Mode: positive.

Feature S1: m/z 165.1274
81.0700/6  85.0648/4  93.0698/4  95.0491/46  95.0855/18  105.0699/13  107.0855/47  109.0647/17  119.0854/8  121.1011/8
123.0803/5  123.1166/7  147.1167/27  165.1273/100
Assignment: Fragments: 147.1167 C11H15+, 107.0855 C8H11+, 95.0855 C7H11+, 95.0491 C6H7O+. Composition C11H17O+; not identified further. Estimated probability 1.00. Retention time: 580 s.

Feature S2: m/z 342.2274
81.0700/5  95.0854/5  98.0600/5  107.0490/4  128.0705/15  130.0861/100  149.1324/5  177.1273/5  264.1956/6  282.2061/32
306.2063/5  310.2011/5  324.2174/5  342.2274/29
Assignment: Assigned ions: 282.2061 C16H28NO3+, 264.1956 C16H26NO2+, 130.0861 C6H12NO2+, 128.0705 C6H10NO2+. Composition C18H32NO5+; not identified further. Estimated probability 0.99. Retention time: 583 s.

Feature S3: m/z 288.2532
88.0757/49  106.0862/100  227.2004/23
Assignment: Main product ions: 106.0862 C4H12NO2+, 88.0757 C4H10NO+. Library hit: Lauryl diethanolamide; C16H33NO3; [M+H]+; CCCCCCCCCCCC(=O)N(CCO)CCO. Branching and double-bond position are not determined by this spectrum. Retention time: 583 s.

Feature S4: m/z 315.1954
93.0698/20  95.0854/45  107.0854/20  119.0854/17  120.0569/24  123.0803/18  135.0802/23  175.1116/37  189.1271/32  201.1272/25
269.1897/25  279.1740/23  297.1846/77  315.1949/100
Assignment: Fragments: 297.1846 C20H25O2+, 189.1271 C13H17O+, 175.1116 C12H15O+, 95.0854 C7H11+. Composition C20H27O3+; not identified further. Estimated probability 1.00. Retention time: 586 s.

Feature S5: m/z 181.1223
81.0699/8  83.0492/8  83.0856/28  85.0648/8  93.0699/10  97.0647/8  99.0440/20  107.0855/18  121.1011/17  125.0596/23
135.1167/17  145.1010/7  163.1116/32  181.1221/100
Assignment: Fragment formulas: 163.1116 C11H15O+, 83.0856 C6H11+. Composition C11H17O2+; not identified further. Estimated probability 1.00. Retention time: 589 s.

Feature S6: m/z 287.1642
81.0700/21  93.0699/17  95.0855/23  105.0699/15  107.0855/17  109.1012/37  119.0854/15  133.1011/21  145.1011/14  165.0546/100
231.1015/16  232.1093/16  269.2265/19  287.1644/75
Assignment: Main product ions: 165.0546 C9H9O3+, 109.1012 C8H13+, 95.0855 C7H11+, 81.0700 C6H9+. Composition C18H23O3+; not identified further. Estimated probability 0.98. Retention time: 597 s.

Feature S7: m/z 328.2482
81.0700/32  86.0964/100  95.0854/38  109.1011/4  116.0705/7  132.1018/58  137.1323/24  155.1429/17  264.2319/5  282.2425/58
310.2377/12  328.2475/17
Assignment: Fragments: 282.2425 C17H32NO2+, 132.1018 C6H14NO2+, 86.0964 C5H12N+. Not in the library, but it fragments like 3-hydroxydecanoyl leucine (CCCCCCCC(O)CC(=O)NC(CC(C)C)C(=O)O) offset by +26.0157 = +C2H2. Likely C18H33NO4, observed as [M+H]+. Most simply C2H2 more (two carbons and a double bond), position undetermined. Treat the relationship as a lead only. Retention time: 600 s.

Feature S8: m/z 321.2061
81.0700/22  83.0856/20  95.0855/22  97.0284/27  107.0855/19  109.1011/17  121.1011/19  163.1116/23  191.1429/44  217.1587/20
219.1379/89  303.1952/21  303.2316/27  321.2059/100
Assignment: Main product ions: 219.1379 C14H19O2+, 191.1429 C13H19O+, 163.1116 C11H15O+, 97.0284 C5H5O2+, 95.0855 C7H11+, 81.0700 C6H9+. Composition C19H29O4+; not identified further. Estimated probability 1.00. Retention time: 601 s.

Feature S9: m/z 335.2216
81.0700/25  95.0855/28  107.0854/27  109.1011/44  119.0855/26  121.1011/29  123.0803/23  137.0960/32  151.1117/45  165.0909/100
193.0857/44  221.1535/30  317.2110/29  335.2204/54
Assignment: Main product ions: 165.0909 C10H13O2+, 151.1117 C10H15O+. Composition C20H31O4+; not identified further. Estimated probability 1.00. Retention time: 602 s.

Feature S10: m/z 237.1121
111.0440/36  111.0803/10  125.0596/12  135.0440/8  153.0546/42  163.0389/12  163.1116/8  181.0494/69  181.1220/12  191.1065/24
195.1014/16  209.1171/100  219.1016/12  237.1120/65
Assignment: Assigned ions: 209.1171 C12H17O3+, 181.0494 C9H9O4+, 153.0546 C8H9O3+. Composition C13H17O4+; not identified further. Estimated probability 0.99. Retention time: 605 s.

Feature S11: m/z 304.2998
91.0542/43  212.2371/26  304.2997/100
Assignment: Main product ions: 212.2371 C14H30N+, 91.0542 C7H7+. Benzododecinium, CCCCCCCCCCCC[N+](C)(C)Cc1ccccc1 or a close isomer (C21H38N, [M]+). Estimated probability 0.97. Retention time: 605 s.
Structure candidates for C21H38N [M]+, most likely first: Benzododecinium, CCCCCCCCCCCC[N+](C)(C)Cc1ccccc1 0.97; not listed 0.03

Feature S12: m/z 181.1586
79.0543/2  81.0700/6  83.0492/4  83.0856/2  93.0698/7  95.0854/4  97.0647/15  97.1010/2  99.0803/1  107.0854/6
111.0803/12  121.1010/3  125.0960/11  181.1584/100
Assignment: Assigned ions: 125.0960 C8H13O+, 111.0803 C7H11O+, 97.0647 C6H9O+. Composition C12H21O+; not identified further. Estimated probability 1.00. Retention time: 608 s.

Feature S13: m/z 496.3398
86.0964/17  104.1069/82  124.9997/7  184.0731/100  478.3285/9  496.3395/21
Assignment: Main product ions: 184.0731 C5H15NO4P+, 104.1069 C5H14NO+, 86.0964 C5H12N+. LPC 16:0, C24H50NO7P, [M+H]+; lysophosphatidylcholine by its class-specific fragments. Branching and the place of the chain on the backbone are not determined. Retention time: 615 s.

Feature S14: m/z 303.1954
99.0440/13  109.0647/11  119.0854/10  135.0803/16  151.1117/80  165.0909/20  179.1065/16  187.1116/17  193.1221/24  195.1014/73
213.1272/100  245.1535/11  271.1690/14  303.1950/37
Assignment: Main product ions: 213.1272 C15H17O+, 151.1117 C10H15O+. Composition C19H27O3+; not identified further. Estimated probability 0.99. Retention time: 618 s.

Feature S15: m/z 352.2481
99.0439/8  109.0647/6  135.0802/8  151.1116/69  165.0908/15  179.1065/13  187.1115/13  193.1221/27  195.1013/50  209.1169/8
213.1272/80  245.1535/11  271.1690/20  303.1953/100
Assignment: Assigned ions: 303.1953 C19H27O3+, 271.1690 C18H23O2+, 195.1013 C11H15O3+, 193.1221 C12H17O2+, 165.0908 C10H13O2+, 151.1116 C10H15O+. C20H34NO4+; most likely C20H30O4 as [M+NH4]+. No structure assigned. Estimated probability 0.95. Retention time: 618 s.

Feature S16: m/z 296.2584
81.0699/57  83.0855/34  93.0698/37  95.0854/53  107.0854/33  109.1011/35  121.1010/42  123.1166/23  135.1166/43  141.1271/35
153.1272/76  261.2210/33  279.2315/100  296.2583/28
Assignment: Fragments: 279.2315 C18H31O2+, 153.1272 C10H17O+, 81.0699 C6H9+. Composition C18H34NO2+; not identified further. Estimated probability 1.00. Retention time: 618 s.

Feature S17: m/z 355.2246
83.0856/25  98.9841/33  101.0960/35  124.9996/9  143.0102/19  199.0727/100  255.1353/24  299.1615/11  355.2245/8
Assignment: Peaks explained: 255.1353 C10H24O5P+, 199.0727 C6H16O5P+, 143.0102 C2H8O5P+, 101.0960 C6H13O+, 98.9841 H4O4P+, 83.0856 C6H11+. C16H36O6P+; most likely C16H35O6P as [M+H]+. No structure assigned. Estimated probability 0.99. Retention time: 622 s.
Structure candidates for C16H35O6P [M+H]+, most likely first: CCCCOCCOP(=O)(OCCCC)OCCOCCCC (in silico) 0.22; not listed 0.78

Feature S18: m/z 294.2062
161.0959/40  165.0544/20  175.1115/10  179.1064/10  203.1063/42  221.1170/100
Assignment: Main product ions: 221.1170 C13H17O3+, 165.0544 C9H9O3+, 161.0959 C11H13O+. Composition C17H28NO3+; not identified further. Estimated probability 1.00. Retention time: 623 s.

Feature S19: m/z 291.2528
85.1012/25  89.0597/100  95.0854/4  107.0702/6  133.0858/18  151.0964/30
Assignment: C16H35O4+; most likely C16H34O4 as [M+H]+. No structure assigned. Likely class: Organooxygen compounds. Estimated probability 0.97. Retention time: 623 s.
Structure candidates for C16H34O4 [M+H]+, most likely first: 2-[2-(2-decoxyethoxy)ethoxy]ethanol, CCCCCCCCCCOCCOCCOCCO 0.30; 2-[2-[2-(8-methylnonoxy)ethoxy]ethoxy]ethanol, CC(C)CCCCCCCOCCOCCOCCO 0.16; 2-[2-[2-(7-methylnonoxy)ethoxy]ethoxy]ethanol, CCC(C)CCCCCCOCCOCCOCCO 0.06; 2-[2-[2-(3-methylnonoxy)ethoxy]ethoxy]ethanol, CCCCCCC(C)CCOCCOCCOCCO 0.06; not listed 0.42

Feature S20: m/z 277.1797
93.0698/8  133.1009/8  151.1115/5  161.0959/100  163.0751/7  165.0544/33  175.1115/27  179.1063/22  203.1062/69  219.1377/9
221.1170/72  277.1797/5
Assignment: Assigned ions: 221.1170 C13H17O3+, 203.1062 C13H15O2+, 179.1063 C11H15O2+, 175.1115 C12H15O+, 165.0544 C9H9O3+, 161.0959 C11H13O+. Composition C17H25O3+; not identified further. Estimated probability 1.00. Retention time: 623 s.

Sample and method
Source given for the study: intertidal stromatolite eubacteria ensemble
Instrument: Q Exactive
Sample: material: pool water (dissolved organic matter); site: S10; setting: stromatolite barrage pool; method: C18 reverse phase, positive ESI, Q Exactive
Project: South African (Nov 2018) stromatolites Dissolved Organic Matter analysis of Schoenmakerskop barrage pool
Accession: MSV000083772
